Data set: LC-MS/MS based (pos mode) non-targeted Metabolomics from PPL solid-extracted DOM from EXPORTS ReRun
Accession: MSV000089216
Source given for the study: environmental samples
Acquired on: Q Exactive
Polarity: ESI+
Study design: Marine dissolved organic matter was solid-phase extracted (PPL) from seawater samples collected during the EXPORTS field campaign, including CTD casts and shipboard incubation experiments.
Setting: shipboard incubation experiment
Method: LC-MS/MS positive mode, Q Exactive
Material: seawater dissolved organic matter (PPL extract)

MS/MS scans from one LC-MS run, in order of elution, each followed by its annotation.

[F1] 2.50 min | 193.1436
59.050 100 [C3H7O+ (C6H14O3 lost)]
147.081 22
119.086 14
57.034 11 [C3H5O+ (C6H16O3 lost)]
105.070 10 [C8H9+ (CH12O4 lost)]
147.117 9
133.065 9
165.091 8
95.049 7 [C6H7O+ (C3H14O3 lost)]
175.074 7
Call: Likely formula C9H20O4 ([M+H]+, ion C9H21O4+). Likely class: Organooxygen compounds.
Candidates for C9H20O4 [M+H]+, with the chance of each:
- 2-[2-(2-hydroxypropoxy)propoxy]propan-1-ol, CC(O)COC(C)COC(C)CO: 0.33
- 3-[3-(3-hydroxypropoxy)propoxy]propan-1-ol, OCCCOCCCOCCCO: 0.07
- none of these: 0.60

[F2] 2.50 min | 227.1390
96.081 100 [C6H10N+ (C5H9NO3 lost)]
210.112 33 [C11H16NO3+ (NH3 lost)]
97.029 16 [C5H5O2+ (C6H14N2O lost)]
100.112 10 [C6H14N+ (C5H5NO3 lost)]
69.071 5 [C5H9+ (C6H10N2O3 lost)]
Call: Composition C11H19N2O3+; not identified further.

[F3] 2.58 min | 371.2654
114.092 100 [C6H12NO+]
227.175 94 [C12H23N2O2+ (C6H12N2O2 lost)]
128.071 13 [C6H10NO2+]
244.202 10 [C12H26N3O2+ (C6H9NO2 lost)]
131.118 10 [C6H15N2O+]
354.239 9
96.081 6 [C6H10N+]
100.076 5 [C5H10NO+]
371.266 4 [precursor]
111.044 4
Call: Likely formula C18H34N4O4 ([M+H]+, ion C18H35N4O4+). Likely class: Fatty Acyls.
Candidates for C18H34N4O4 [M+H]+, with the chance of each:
- NC(=O)CCCCCNC(=O)CCCCCNC(=O)CCCCC(N)=O (in silico): 0.22
- none of these: 0.78

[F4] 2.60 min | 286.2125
142.123 100 [C8H16NO+ (C6H12N2O2 lost)]
100.113 39 [C6H14N+ (C8H14N2O3 lost)]
269.186 31 [C14H25N2O3+ (NH3 lost)]
72.045 21 [C3H6NO+]
210.149 20 [C12H20NO2+ (C2H8N2O lost)]
159.149 19 [C8H19N2O+ (C6H9NO2 lost)]
228.159 10 [C12H22NO3+ (C2H6N2 lost)]
83.086 8 [C6H11+]
60.045 7 [C2H6NO+]
128.071 7 [C6H10NO2+ (C8H18N2O lost)]
Call: Likely formula C14H27N3O3 ([M+H]+, ion C14H28N3O3+).
Candidates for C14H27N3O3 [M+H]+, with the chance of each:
- CC(=O)NCCCCCCNC(=O)CCCCC(N)=O (in silico): 0.19
- none of these: 0.81

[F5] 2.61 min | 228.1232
114.092 100 [C6H12NO+ (C5H6O3 lost)]
96.081 53 [C6H10N+ (C5H8O4 lost)]
114.055 41 [C5H8NO2+ (C6H10O2 lost)]
200.128 31 [C10H18NO3+ (CO lost)]
182.118 23 [C10H16NO2+ (CH2O2 lost)]
86.061 21 [C4H8NO+ (C7H10O3 lost)]
210.113 21 [C11H16NO3+ (H2O lost)]
69.071 17 [C5H9+ (C6H9NO4 lost)]
97.065 12 [C6H9O+ (C5H9NO3 lost)]
126.055 10 [C6H8NO2+ (C5H10O2 lost)]
Call: Composition C11H18NO4+; not identified further. Likely class: Fatty Acyls.

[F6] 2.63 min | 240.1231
114.092 100 [C6H12NO+ (C6H6O3 lost)]
99.045 13 [C5H7O2+ (C7H11NO2 lost)]
240.123 12 [precursor]
96.081 10 [C6H10N+ (C6H8O4 lost)]
127.039 6 [C6H7O3+ (C6H11NO lost)]
Call: Composition C12H18NO4+; not identified further.

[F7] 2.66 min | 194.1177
152.107 100 [C9H14NO+ (C2H2O lost)]
194.118 69 [precursor]
110.060 34 [C6H8NO+ (C5H8O lost)]
98.060 30 [C5H8NO+ (C6H8O lost)]
176.107 19 [C11H14NO+ (H2O lost)]
135.044 19 [C8H7O2+ (C3H9N lost)]
166.123 13 [C10H16NO+ (CO lost)]
82.065 12 [C5H8N+ (C6H8O2 lost)]
59.050 12 [C3H7O+ (C8H9NO lost)]
79.055 10 [C6H7+ (C5H9NO2 lost)]
Call: Composition C11H16NO2+; not identified further. May be an in-source fragment.

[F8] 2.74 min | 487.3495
114.092 100 [C6H12NO+]
358.270 63
487.349 62 [precursor]
228.159 48 [C12H22NO3+]
245.186 30 [C12H25N2O3+]
469.340 27 [C24H45N4O5+ (H2O lost)]
341.243 21
227.175 18 [C12H23N2O2+]
74.097 15 [C4H12N+]
340.260 11 [C18H34N3O3+ (C6H13NO3 lost)]
Call: Likely formula C24H46N4O6 ([M+H]+, ion C24H47N4O6+).

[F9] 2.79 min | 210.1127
96.081 100 [C6H10N+ (C5H6O3 lost)]
114.055 93 [C5H8NO2+ (C6H8O lost)]
86.061 61 [C4H8NO+ (C7H8O2 lost)]
210.113 45 [precursor]
98.061 35 [C5H8NO+ (C6H8O2 lost)]
126.055 27 [C6H8NO2+ (C5H8O lost)]
182.118 27 [C10H16NO2+ (CO lost)]
79.055 24 [C6H7+ (C5H9NO3 lost)]
69.071 21 [C5H9+ (C6H7NO3 lost)]
114.092 19 [C6H12NO+ (C5H4O2 lost)]
Call: Composition C11H16NO3+; not identified further.

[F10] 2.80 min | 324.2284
194.118 100 [C11H16NO2+ (C6H14N2O lost)]
152.107 99 [C9H14NO+ (C8H16N2O2 lost)]
114.092 51 [C6H12NO+]
176.107 29 [C11H14NO+ (C6H16N2O2 lost)]
324.226 17 [precursor]
131.118 14 [C6H15N2O+ (C11H15NO2 lost)]
98.060 11 [C5H8NO+]
110.060 11 [C6H8NO+]
193.134 10 [C11H17N2O+ (C6H13NO2 lost)]
166.123 5 [C10H16NO+ (C7H14N2O2 lost)]
Call: Likely formula C17H29N3O3 ([M+H]+, ion C17H30N3O3+).

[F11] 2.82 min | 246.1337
86.061 100 [C4H8NO+ (C7H12O4 lost)]
178.086 57 [C10H12NO2+ (CH8O3 lost)]
150.091 45 [C9H12NO+ (C2H8O4 lost)]
101.060 39 [C5H9O2+ (C6H11NO3 lost)]
200.129 12 [C10H18NO3+ (CH2O2 lost)]
152.107 11 [C9H14NO+ (C2H6O4 lost)]
196.097 10 [C10H14NO3+ (CH6O2 lost)]
111.044 9 [C6H7O2+ (C5H13NO3 lost)]
228.123 9 [C11H18NO4+ (H2O lost)]
118.087 6 [C5H12NO2+ (C6H8O3 lost)]
Call: Likely formula C11H19NO5 ([M+H]+, ion C11H20NO5+). Likely class: Carboxylic acids and derivatives.
Candidates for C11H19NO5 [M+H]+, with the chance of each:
- 6-[(4-methoxy-4-oxobutyl)amino]-6-oxohexanoic acid, COC(=O)CCCNC(=O)CCCCC(=O)O: 0.17
- none of these: 0.83

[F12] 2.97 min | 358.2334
196.133 100 [C11H18NO2+ (C6H14N2O3 lost)]
114.055 49 [C5H8NO2+]
358.237 35 [precursor]
210.149 34 [C12H20NO2+ (C5H12N2O3 lost)]
74.097 34 [C4H12N+]
323.197 30 [C17H27N2O4+ (H2O + NH3 lost)]
114.092 28 [C6H12NO+]
100.113 19 [C6H14N+]
182.154 17 [C11H20NO+ (C6H12N2O4 lost)]
89.060 17
Call: Likely formula C17H31N3O5 ([M+H]+, ion C17H32N3O5+).

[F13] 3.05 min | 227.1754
227.175 100 [precursor]
96.081 30 [C6H10N+ (C6H13NO2 lost)]
114.092 14 [C6H12NO+ (C6H11NO lost)]
209.165 8 [C12H21N2O+ (H2O lost)]
69.071 7 [C5H9+ (C7H14N2O2 lost)]
100.113 7 [C6H14N+ (C6H9NO2 lost)]
113.108 7 [C6H13N2+ (C6H10O2 lost)]
79.055 2 [C6H7+ (C6H16N2O2 lost)]
97.065 1 [C6H9O+ (C6H14N2O lost)]
210.169 1
Call: Composition C12H23N2O2+; not identified further.

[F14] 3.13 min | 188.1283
86.061 100 [C4H8NO+ (C5H10O2 lost)]
100.076 55 [C5H10NO+ (C4H8O2 lost)]
104.071 16 [C4H10NO2+ (C5H8O lost)]
57.071 13
85.065 11 [C5H9O+ (C4H9NO2 lost)]
115.076 9 [C6H11O2+ (C3H7NO lost)]
167.056 9
87.044 9 [C4H7O2+ (C5H11NO lost)]
128.107 5 [C7H14NO+ (C2H4O2 lost)]
84.045 4
Call: Level 3: related to the [M+H]+ ion of Val-C5:0, CCCCC(=O)NC(C(=O)O)C(C)C, with -CH2 (-14.0157 Da). Ion C9H18NO3+, neutral C9H17NO3. The link is tentative.

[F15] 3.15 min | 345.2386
114.092 100 [C6H12NO+]
345.237 38 [precursor]
148.112 34 [C10H14N+ (C7H19NO5 lost)]
149.116 30
328.211 25
232.155 18 [C11H22NO4+ (C6H11NO lost)]
74.097 17 [C4H12N+]
227.176 12 [C12H23N2O2+ (C5H10O3 lost)]
239.106 9
96.081 9 [C6H10N+]
Call: Likely formula C17H32N2O5 ([M+H]+, ion C17H33N2O5+). Likely class: Fatty Acyls.

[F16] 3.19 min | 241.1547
114.092 100 [C6H12NO+ (C6H9NO2 lost)]
96.081 26 [C6H10N+ (C6H11NO3 lost)]
69.071 8 [C5H9+ (C7H12N2O3 lost)]
206.118 8 [C12H16NO2+ (H2O + NH3 lost)]
72.081 7 [C4H10N+ (C8H11NO3 lost)]
71.086 6 [C5H11+ (C7H10N2O3 lost)]
178.123 5 [C11H16NO+ (CH5NO2 lost)]
224.128 5 [C12H18NO3+ (NH3 lost)]
97.065 4 [C6H9O+ (C6H12N2O2 lost)]
213.160 3
Call: Composition C12H21N2O3+; not identified further.

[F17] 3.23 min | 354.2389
114.092 100 [C6H12NO+]
227.175 40 [C12H23N2O2+ (C6H9NO2 lost)]
96.081 22 [C6H10N+]
74.097 19 [C4H12N+]
128.071 19 [C6H10NO2+]
100.076 8 [C5H10NO+]
69.070 6 [C5H9+]
228.160 5 [C12H22NO3+ (C6H10N2O lost)]
111.044 5 [C6H7O2+]
223.145 5 [C12H19N2O2+ (C6H13NO2 lost)]
Call: Likely formula C18H31N3O4 ([M+H]+, ion C18H32N3O4+).
Candidates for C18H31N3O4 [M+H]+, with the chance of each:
- O=C1CCCCCNC(=O)CCCCC(=O)NC(=O)CCCCCN1 (in silico): 0.17
- none of these: 0.83

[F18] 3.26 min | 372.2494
228.159 100 [C12H22NO3+ (C6H12N2O2 lost)]
114.092 97 [C6H12NO+]
128.071 10 [C6H10NO2+]
245.186 8 [C12H25N2O3+ (C6H9NO2 lost)]
132.102 6 [C6H14NO2+]
100.076 5 [C5H10NO+]
69.071 5 [C5H9+]
96.081 5 [C6H10N+]
355.223 5 [C18H31N2O5+ (NH3 lost)]
111.044 3
Call: Ion formula probably C18H34N3O5+.

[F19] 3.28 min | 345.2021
114.092 100 [C6H12NO+]
228.160 46 [C12H22NO3+ (C4H7NO3 lost)]
200.165 12 [C11H22NO2+ (C5H7NO4 lost)]
74.097 9 [C4H12N+]
132.102 8 [C6H14NO2+]
327.194 6
69.070 6 [C5H9+]
299.127 5
214.106 5
100.039 5 [C4H6NO2+]
Call: Likely formula C16H28N2O6 ([M+H]+, ion C16H29N2O6+).
Candidates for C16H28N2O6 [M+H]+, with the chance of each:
- O=C(O)CCCCCNC(=O)CCCCCNC(=O)CCC(=O)O (in silico): 0.14
- O=C(O)CCCCCNC(=O)CCC(=O)NCCCCCC(=O)O: 0.13
- none of these: 0.73

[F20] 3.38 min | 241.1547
114.092 100 [C6H12NO+ (C6H9NO2 lost)]
224.128 40 [C12H18NO3+ (NH3 lost)]
83.050 22 [C5H7O+ (C7H14N2O2 lost)]
196.133 22 [C11H18NO2+ (CH3NO lost)]
241.155 10 [precursor]
96.081 7 [C6H10N+ (C6H11NO3 lost)]
111.044 4 [C6H7O2+ (C6H14N2O lost)]
195.150 4
178.123 4
Call: Composition C12H21N2O3+; not identified further.
Candidates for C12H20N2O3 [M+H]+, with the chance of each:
- O=C1CCCCC(=O)NC(=O)CCCCCN1 (in silico): 0.13
- none of these: 0.87

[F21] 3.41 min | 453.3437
114.092 100 [C6H12NO+]
453.343 71 [precursor]
209.165 70 [C12H21N2O+]
96.081 45 [C6H10N+]
322.249 44
228.159 27 [C12H22NO3+]
113.108 21 [C6H13N2+]
435.333 20
227.175 18 [C12H23N2O2+]
226.191 17 [C12H24N3O+]
Call: Composition C24H45N4O4+; not identified further. Likely class: Lactams.

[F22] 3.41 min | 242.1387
114.092 100 [C6H12NO+ (C6H8O3 lost)]
224.128 17 [C12H18NO3+ (H2O lost)]
96.081 10 [C6H10N+ (C6H10O4 lost)]
83.050 7 [C5H7O+ (C7H13NO3 lost)]
242.138 6 [precursor]
111.044 4 [C6H7O2+ (C6H13NO2 lost)]
69.071 3
Call: Composition C12H20NO4+; not identified further.
Candidates, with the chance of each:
- 6-(5-carboxypentylamino)-6-oxohexanoic acid, O=C(O)CCCCCNC(=O)CCCCC(=O)O as [M+H-H2O]+: 0.22
- 6-(2,7-dioxoazepan-1-yl)hexanoic acid, O=C(O)CCCCCN1C(=O)CCCCC1=O as [M+H]+: 0.05
- none of these: 0.73

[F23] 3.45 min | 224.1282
114.092 100 [C6H12NO+ (C6H6O2 lost)]
83.050 54 [C5H7O+ (C7H11NO2 lost)]
96.081 35 [C6H10N+ (C6H8O3 lost)]
224.128 25 [precursor]
111.044 22 [C6H7O2+ (C6H11NO lost)]
206.118 15 [C12H16NO2+ (H2O lost)]
178.123 14 [C11H16NO+ (CH2O2 lost)]
55.055 10 [C4H7+ (C8H11NO3 lost)]
69.071 5 [C5H9+ (C7H9NO3 lost)]
67.055 4
Call: Composition C12H18NO3+; not identified further.

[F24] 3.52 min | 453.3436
453.343 100 [precursor]
114.092 33 [C6H12NO+]
228.160 14 [C12H22NO3+]
96.081 10 [C6H10N+]
209.165 3 [C12H21N2O+]
341.243 3
132.102 2 [C6H14NO2+]
69.071 2 [C5H9+]
227.175 2 [C12H23N2O2+]
245.186 2 [C12H25N2O3+]
Call: Composition C24H45N4O4+; not identified further. Another ion of the same compound would help confirm this.

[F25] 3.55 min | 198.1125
96.081 100 [C6H10N+ (C4H6O3 lost)]
114.092 17 [C6H12NO+ (C4H4O2 lost)]
198.112 12 [precursor]
57.034 10 [C3H5O+ (C7H11NO2 lost)]
69.071 10 [C5H9+ (C5H7NO3 lost)]
152.107 5 [C9H14NO+ (CH2O2 lost)]
86.097 5 [C5H12N+ (C5H4O3 lost)]
79.055 4 [C6H7+ (C4H9NO3 lost)]
138.091 3
170.104 3
Call: Composition C10H16NO3+; not identified further.

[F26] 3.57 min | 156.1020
156.102 100 [precursor]
128.107 31 [C7H14NO+ (CO lost)]
124.076 25 [C7H10NO+ (CH4O lost)]
58.066 9 [C3H8N+ (C5H6O2 lost)]
96.081 5 [C6H10N+ (C2H4O2 lost)]
72.938 4
85.102 4 [C6H13+ (C2HNO2 lost)]
69.034 3 [C4H5O+ (C4H9NO lost)]
111.081 3 [C7H11O+ (CH3NO lost)]
86.061 3 [C4H8NO+ (C4H6O lost)]
Call: Likely formula C8H13NO2 ([M+H]+, ion C8H14NO2+).

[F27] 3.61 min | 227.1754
227.176 100 [precursor]
114.092 95 [C6H12NO+ (C6H11NO lost)]
96.081 41 [C6H10N+ (C6H13NO2 lost)]
100.113 36 [C6H14N+ (C6H9NO2 lost)]
210.149 22 [C12H20NO2+ (NH3 lost)]
209.165 20 [C12H21N2O+ (H2O lost)]
69.071 12 [C5H9+ (C7H14N2O2 lost)]
192.138 11 [C12H18NO+ (H2O + NH3 lost)]
113.108 9 [C6H13N2+ (C6H10O2 lost)]
199.112 6
Call: Composition C12H23N2O2+; not identified further. May be an in-source fragment.

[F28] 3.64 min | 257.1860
98.097 100 [C6H12N+ (C7H13NO3 lost)]
212.164 14 [C12H22NO2+ (CH3NO lost)]
208.133 12 [C12H18NO2+ (CH7NO lost)]
81.070 10 [C6H9+ (C7H16N2O3 lost)]
128.071 10 [C6H10NO2+ (C7H15NO lost)]
240.159 9 [C13H22NO3+ (NH3 lost)]
100.076 9 [C5H10NO+ (C8H15NO2 lost)]
111.044 7 [C6H7O2+ (C7H18N2O lost)]
180.138 5 [C11H18NO+ (C2H7NO2 lost)]
222.149 4
Call: Likely formula C13H24N2O3 ([M+H]+, ion C13H25N2O3+).

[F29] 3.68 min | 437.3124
194.118 100 [C11H16NO2+]
114.092 82 [C6H12NO+]
152.107 73 [C9H14NO+]
227.175 29 [C12H23N2O2+]
437.312 26 [precursor]
176.107 23 [C11H14NO+]
244.201 16
228.159 15 [C12H22NO3+]
131.118 14 [C6H15N2O+]
193.134 11 [C11H17N2O+]
Call: Ion formula probably C23H41N4O4+.

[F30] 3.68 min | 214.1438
112.076 100 [C6H10NO+ (C5H10O2 lost)]
130.086 35 [C6H12NO2+ (C5H8O lost)]
214.143 23 [precursor]
85.065 18 [C5H9O+ (C6H11NO2 lost)]
71.050 14 [C4H7O+ (C7H13NO2 lost)]
57.071 13 [C4H9+ (C7H11NO3 lost)]
196.133 9 [C11H18NO2+ (H2O lost)]
113.060 8 [C6H9O2+ (C5H11NO lost)]
114.092 8 [C6H12NO+ (C5H8O2 lost)]
102.092 8 [C5H12NO+ (C6H8O2 lost)]
Call: Composition C11H20NO3+; not identified further.
